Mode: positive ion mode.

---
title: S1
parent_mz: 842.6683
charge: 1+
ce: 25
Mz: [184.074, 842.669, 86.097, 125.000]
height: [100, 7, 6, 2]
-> C48H93NO8P+; most likely C48H92NO8P as [M+H]+. No structure assigned. Class: Glycerophospholipids. (p = 1.00). tR 12.7 min.

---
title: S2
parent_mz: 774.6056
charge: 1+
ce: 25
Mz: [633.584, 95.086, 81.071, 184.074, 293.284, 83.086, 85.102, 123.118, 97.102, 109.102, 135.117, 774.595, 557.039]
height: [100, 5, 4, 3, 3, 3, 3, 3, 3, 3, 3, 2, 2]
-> [M+H]+ of PE 38:1, C43H84NO8P (rule-based lipid annotation). tR 12.7 min.

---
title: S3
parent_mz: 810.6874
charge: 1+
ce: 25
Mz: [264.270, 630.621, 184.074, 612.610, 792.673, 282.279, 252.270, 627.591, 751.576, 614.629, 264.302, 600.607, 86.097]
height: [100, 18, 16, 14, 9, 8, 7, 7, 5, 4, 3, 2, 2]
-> Fragments are those of a hexosylceramide. Mass fits HexCer 18:1;O2/24:1, C48H91NO8, as [M+H]+. tR 12.8 min.

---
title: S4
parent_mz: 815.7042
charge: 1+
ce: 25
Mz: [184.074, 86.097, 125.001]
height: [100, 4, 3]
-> [M+H]+ of SM 42:1;O2, C47H95N2O6P. (p = 0.92). tR 12.8 min.

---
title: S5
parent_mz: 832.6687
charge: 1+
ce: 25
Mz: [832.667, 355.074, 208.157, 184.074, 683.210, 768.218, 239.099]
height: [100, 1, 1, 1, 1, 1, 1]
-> Unknown. tR 12.8 min.

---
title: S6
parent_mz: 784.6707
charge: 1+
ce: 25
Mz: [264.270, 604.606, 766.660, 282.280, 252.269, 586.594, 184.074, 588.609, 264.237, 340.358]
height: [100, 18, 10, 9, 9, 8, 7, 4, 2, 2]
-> HexCer 18:1;O2/22:0, C46H89NO8, [M+H]+; hexosylceramide by its class-specific fragments. tR 12.9 min.

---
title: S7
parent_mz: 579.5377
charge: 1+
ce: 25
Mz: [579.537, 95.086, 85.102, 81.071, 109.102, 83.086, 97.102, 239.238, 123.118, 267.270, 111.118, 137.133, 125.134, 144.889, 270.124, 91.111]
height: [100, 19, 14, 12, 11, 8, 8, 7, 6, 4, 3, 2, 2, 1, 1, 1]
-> The ion is C37H71O4+. Class: Glycerolipids. (p = 0.99). tR 13.5 min.

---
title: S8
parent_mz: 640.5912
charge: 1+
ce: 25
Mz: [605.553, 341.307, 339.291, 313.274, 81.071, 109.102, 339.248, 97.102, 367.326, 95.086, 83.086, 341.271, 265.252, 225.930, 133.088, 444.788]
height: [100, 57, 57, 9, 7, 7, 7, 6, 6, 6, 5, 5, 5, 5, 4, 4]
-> Lipid: DG 18:0_18:1 (C39H74O5, [M+NH4]+). tR 13.5 min.

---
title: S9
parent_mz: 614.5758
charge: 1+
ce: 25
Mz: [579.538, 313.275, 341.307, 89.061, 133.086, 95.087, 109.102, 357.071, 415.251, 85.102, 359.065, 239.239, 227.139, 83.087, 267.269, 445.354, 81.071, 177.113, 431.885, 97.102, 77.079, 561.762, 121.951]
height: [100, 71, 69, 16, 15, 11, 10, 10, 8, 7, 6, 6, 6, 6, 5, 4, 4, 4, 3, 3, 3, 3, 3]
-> DG 16:0_18:0, C37H72O5, [M+NH4]+; diacylglycerol by its class-specific fragments. tR 13.5 min.

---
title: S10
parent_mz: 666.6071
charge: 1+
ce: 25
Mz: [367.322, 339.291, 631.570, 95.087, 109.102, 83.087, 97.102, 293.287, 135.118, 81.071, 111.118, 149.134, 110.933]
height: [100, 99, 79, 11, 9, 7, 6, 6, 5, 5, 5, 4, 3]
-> Fragments are those of a diacylglycerol. Mass fits DG 18:1_20:1, C41H76O5, as [M+NH4]+. tR 13.6 min.

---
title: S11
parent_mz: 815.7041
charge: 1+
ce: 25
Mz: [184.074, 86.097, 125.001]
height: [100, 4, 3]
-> [M+H]+ of SM 42:1;O2, C47H95N2O6P. (p = 0.92). tR 13.6 min.

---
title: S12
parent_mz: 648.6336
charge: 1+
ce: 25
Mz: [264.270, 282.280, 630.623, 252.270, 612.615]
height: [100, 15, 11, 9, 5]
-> Head-group and chain ions give ceramide: Cer 18:1;O2/24:1, C42H81NO3, [M+H]+. tR 13.7 min.

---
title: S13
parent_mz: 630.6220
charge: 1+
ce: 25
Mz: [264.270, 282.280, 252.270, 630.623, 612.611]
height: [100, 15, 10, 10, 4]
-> ceramide; Cer 18:1;O2/24:1; C42H81NO3; [M+H-H2O]+. tR 13.8 min.

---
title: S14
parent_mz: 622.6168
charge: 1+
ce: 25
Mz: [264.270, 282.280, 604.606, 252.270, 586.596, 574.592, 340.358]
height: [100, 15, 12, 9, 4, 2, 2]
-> Cer 18:1;O2/22:0, C40H79NO3, [M+H]+; ceramide by its class-specific fragments. tR 13.8 min.

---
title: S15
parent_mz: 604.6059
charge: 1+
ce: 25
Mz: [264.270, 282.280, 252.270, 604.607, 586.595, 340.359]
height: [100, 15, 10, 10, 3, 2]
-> Lipid: Cer 18:1;O2/22:0 (C40H79NO3, [M+H-H2O]+). tR 13.8 min.

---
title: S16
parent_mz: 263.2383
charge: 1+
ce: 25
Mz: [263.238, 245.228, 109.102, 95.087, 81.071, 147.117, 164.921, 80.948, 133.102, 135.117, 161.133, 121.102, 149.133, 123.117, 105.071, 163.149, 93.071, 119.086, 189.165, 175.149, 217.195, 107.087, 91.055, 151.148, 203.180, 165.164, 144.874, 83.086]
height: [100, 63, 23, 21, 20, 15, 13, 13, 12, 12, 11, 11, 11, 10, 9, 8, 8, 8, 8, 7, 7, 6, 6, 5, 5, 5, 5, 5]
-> The ion is C18H31O+. Class: Fatty Acyls. (p = 1.00). tR 13.8 min.

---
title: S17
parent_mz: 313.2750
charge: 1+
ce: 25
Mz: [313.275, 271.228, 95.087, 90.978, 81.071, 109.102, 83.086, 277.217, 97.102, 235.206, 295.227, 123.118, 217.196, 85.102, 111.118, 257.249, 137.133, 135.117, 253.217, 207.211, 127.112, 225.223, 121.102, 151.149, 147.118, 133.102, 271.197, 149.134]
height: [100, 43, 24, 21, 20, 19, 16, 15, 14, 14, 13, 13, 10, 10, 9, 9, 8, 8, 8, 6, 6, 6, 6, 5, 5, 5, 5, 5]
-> The ion is C19H37O3+. (p = 0.99). tR 13.9 min.

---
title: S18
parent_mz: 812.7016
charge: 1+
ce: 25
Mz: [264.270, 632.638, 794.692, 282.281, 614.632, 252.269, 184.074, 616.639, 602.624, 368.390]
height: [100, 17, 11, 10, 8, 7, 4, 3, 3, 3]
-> Head-group and chain ions give hexosylceramide: HexCer 18:1;O2/24:0, C48H93NO8, [M+H]+. tR 13.9 min.

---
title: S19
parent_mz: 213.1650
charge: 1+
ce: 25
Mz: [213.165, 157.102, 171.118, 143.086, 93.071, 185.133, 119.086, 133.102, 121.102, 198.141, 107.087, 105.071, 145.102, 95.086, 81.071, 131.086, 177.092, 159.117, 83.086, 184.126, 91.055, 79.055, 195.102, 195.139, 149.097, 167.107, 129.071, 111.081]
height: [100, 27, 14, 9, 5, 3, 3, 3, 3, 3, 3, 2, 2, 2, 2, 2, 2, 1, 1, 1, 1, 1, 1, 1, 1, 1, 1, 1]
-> The ion is C16H21+. (p = 1.00). tR 14.0 min.

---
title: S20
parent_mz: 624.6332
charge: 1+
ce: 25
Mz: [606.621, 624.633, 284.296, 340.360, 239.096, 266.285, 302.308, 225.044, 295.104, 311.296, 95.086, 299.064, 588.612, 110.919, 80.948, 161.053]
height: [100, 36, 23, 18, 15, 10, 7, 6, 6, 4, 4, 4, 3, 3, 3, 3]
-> C40H81NO3, seen as [M+H]+: Cer 40:0;O2. Belongs to ceramide. tR 14.3 min.

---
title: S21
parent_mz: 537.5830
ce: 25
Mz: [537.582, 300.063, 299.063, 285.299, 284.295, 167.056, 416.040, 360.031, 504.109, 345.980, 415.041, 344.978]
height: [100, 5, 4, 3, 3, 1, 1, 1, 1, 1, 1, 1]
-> No annotation. tR 14.3 min.

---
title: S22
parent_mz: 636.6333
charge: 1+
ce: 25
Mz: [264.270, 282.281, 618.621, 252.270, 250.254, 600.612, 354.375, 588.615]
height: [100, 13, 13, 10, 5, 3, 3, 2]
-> Head-group and chain ions give ceramide: Cer 18:1;O2/23:0, C41H81NO3, [M+H]+. Double-bond positions are not determined. tR 14.3 min.

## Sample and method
Species: Mus musculus
Mass spectrometer: Thermo Q Exactive Plus Orbitrap
Method: positive mode, reversed phase C18
Treatment: normal diet
Material: liver
Time: 16 weeks
Genotype: LBP overexpression knock-in (LBP KI/KI)
Sample: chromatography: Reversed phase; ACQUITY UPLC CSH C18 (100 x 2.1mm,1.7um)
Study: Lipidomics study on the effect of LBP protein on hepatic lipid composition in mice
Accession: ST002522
